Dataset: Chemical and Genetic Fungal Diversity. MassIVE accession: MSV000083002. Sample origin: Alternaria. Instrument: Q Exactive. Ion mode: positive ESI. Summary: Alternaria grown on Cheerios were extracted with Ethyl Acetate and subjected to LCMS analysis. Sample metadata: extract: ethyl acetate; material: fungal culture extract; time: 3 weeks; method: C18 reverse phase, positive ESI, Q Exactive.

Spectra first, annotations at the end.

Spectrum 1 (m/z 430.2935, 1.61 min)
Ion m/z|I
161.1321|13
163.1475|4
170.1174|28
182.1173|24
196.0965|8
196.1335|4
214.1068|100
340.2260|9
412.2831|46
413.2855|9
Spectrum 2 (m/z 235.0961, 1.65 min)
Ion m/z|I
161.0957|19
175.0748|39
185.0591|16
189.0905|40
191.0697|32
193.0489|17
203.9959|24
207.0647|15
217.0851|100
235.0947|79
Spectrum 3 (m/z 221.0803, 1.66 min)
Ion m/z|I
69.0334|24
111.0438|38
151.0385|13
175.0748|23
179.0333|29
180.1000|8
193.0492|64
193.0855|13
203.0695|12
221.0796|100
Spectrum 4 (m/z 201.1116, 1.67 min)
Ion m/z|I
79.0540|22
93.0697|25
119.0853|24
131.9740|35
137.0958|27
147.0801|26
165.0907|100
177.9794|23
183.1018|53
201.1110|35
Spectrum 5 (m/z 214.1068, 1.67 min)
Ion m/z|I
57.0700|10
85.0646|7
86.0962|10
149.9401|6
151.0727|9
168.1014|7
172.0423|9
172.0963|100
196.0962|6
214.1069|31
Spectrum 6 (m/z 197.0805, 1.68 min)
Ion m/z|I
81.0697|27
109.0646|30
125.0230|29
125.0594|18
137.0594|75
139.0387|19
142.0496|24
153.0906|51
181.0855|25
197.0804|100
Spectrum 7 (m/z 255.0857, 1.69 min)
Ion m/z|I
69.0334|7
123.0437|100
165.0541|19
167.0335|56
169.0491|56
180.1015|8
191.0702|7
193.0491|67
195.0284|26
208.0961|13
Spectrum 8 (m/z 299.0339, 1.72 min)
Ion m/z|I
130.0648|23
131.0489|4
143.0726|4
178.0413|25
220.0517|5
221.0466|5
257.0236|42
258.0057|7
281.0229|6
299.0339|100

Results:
1 (430.2935): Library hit: CCC(C)c1c(O)c(C(=O)C2C3C(C)CC(C)CC3C=CC2C2(C)OC2C)c(O)n1C; C26H39NO4; [M+H]+.
Fragment ions: m/z 161.1321 C12H17+; m/z 163.1475 C12H19+; m/z 170.1174 C9H16NO2+ from *c1c(O)c(C(C)CC)n(C)c1O; m/z 182.1173 C10H16NO2+; m/z 196.0965 C10H14NO3+ from *C(=O)c1c(O)c(C(C)CC)n(C)c1O; m/z 196.1335 C11H18NO2+; m/z 214.1068 C10H16NO4+; m/z 340.2260 C22H30NO2+ (C4H10O2 lost); m/z 412.2831 C26H38NO3+ (H2O lost)
2 (235.0961): C13H15O4+; most likely C13H14O4 as [M+H]+. No structure assigned.
Fragment ions: m/z 161.0957 C11H13O+ (C2H2O3 lost); m/z 175.0748 C11H11O2+ (C2H4O2 lost); m/z 185.0591 C12H9O2+ (CH6O2 lost); m/z 189.0905 C12H13O2+ (CH2O2 lost); m/z 191.0697 C11H11O3+ (C2H4O lost); m/z 193.0489 C10H9O4+ (C3H6 lost); m/z 207.0647 C11H11O4+ (C2H4 lost); m/z 217.0851 C13H13O3+ (H2O lost); m/z 235.0947 precursor
3 (221.0803): Ion formula C12H13O4+; adduct and structure open.
Fragment ions: m/z 69.0334 C4H5O+ (C8H8O3 lost); m/z 111.0438 C6H7O2+ (C6H6O2 lost); m/z 151.0385 C8H7O3+ (C4H6O lost); m/z 175.0748 C11H11O2+ (CH2O2 lost); m/z 179.0333 C9H7O4+ (C3H6 lost); m/z 193.0492 C10H9O4+ (C2H4 lost); m/z 193.0855 C11H13O3+ (CO lost); m/z 203.0695 C12H11O3+ (H2O lost); m/z 221.0796 precursor
4 (201.1116): C10H17O4+; most likely C10H16O4 as [M+H]+. No structure assigned.
Fragment ions: m/z 79.0540 C6H7+ (C4H10O4 lost); m/z 93.0697 C7H9+ (C3H8O4 lost); m/z 119.0853 C9H11+ (CH6O4 lost); m/z 137.0958 C9H13O+ (CH2O2 + H2O lost); m/z 147.0801 C10H11O+ (3 H2O lost); m/z 165.0907 C10H13O2+ (2 H2O lost); m/z 183.1018 C10H15O3+ (H2O lost); m/z 201.1110 precursor
5 (214.1068): Ion formula C10H16NO4+; adduct and structure open.
Fragment ions: m/z 57.0700 C4H9+ (C6H7NO4 lost); m/z 85.0646 C5H9O+ (C5H7NO3 lost); m/z 86.0962 C5H12N+ (C5H4O4 lost); m/z 168.1014 C9H14NO2+ (CH2O2 lost); m/z 172.0963 C8H14NO3+ (C2H2O lost); m/z 196.0962 C10H14NO3+ (H2O lost); m/z 214.1069 precursor
6 (197.0805): C10H13O4+; most likely C10H12O4 as [M+H]+. No structure assigned.
Fragment ions: m/z 81.0697 C6H9+ (C4H4O4 lost); m/z 109.0646 C7H9O+ (C3H4O3 lost); m/z 125.0230 C6H5O3+ (C4H8O lost); m/z 125.0594 C7H9O2+ (C3H4O2 lost); m/z 137.0594 C8H9O2+ (C2H4O2 lost); m/z 139.0387 C7H7O3+ (C3H6O lost); m/z 153.0906 C9H13O2+ (CO2 lost); m/z 197.0804 precursor
7 (255.0857): C12H15O6+; most likely C12H14O6 as [M+H]+. No structure assigned.
Candidates for C12H14O6 [M+H]+, with the chance of each: CC(O)CC(=O)c1c(O)cc(O)cc1CC(=O)O (in silico) (0.11); something else (0.89)
Fragment ions: m/z 69.0334 C4H5O+ (C8H10O5 lost); m/z 123.0437 C7H7O2+ (C5H8O4 lost); m/z 165.0541 C9H9O3+ (C3H6O3 lost); m/z 167.0335 C8H7O4+ (C4H8O2 lost); m/z 169.0491 C8H9O4+ (C4H6O2 lost); m/z 191.0702 C11H11O3+ (CH2O2 + H2O lost); m/z 193.0491 C10H9O4+ (C2H6O2 lost); m/z 195.0284 C9H7O5+ (C3H8O lost)
8 (299.0339): Ion formula C13H13Cl2N2O2+; adduct and structure open.
Fragment ions: m/z 130.0648 C9H8N+ (C4H5Cl2NO2 lost); m/z 131.0489 C9H7O+ (C4H6Cl2N2O lost); m/z 143.0726 C10H9N+•; m/z 178.0413 C10H9ClN+ (C3H4ClNO2 lost); m/z 220.0517 C12H11ClNO+ (CH2ClNO lost); m/z 221.0466 C11H10ClN2O+ (C2H3ClO lost); m/z 257.0236 C11H11Cl2N2O+ (C2H2O lost); m/z 281.0229 C13H11Cl2N2O+ (H2O lost); m/z 299.0339 precursor
